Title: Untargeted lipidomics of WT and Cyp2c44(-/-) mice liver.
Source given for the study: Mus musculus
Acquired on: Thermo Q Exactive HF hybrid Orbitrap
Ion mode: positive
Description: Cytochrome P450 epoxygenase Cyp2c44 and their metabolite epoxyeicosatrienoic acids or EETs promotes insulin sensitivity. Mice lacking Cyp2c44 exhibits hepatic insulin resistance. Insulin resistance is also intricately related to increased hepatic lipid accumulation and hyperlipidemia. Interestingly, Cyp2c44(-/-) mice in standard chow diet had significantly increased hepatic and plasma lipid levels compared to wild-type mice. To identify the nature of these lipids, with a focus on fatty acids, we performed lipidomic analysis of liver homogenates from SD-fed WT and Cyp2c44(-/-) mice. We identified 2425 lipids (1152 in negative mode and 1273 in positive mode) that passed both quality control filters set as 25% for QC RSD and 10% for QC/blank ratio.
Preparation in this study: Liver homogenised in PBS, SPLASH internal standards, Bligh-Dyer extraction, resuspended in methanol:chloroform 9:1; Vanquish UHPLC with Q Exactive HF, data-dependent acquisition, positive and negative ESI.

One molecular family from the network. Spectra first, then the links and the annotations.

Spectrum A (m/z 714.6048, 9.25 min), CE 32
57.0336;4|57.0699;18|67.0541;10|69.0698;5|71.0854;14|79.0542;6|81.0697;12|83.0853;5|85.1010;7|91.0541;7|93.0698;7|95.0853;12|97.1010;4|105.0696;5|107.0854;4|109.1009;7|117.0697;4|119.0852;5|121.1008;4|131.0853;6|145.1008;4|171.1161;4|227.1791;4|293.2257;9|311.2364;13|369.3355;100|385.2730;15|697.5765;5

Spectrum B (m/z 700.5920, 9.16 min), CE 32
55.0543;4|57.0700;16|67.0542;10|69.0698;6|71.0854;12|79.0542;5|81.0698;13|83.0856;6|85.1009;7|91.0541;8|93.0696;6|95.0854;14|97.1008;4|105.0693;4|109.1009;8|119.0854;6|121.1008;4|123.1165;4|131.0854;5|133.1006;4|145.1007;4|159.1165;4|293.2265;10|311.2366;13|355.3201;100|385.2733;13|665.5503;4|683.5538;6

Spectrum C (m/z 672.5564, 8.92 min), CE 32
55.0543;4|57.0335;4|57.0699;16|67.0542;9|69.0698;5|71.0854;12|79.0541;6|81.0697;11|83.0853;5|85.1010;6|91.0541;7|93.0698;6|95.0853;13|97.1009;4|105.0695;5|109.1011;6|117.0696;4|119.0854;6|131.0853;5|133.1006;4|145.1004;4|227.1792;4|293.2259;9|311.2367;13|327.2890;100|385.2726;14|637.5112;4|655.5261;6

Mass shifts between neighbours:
C to B: +28.0356, +C2H4
C to A: +42.0485, +C3H6

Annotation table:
C: C42H74NO5+; most likely C42H70O5 as [M+NH4]+. No structure assigned. Likely class: Glycerolipids.
B: C44H78NO5+; most likely C44H74O5 as [M+NH4]+. No structure assigned. Likely class: Glycerolipids.
A: Lipid: DG 20:0_22:6 (C45H76O5, [M+NH4]+). Double-bond positions are not determined.
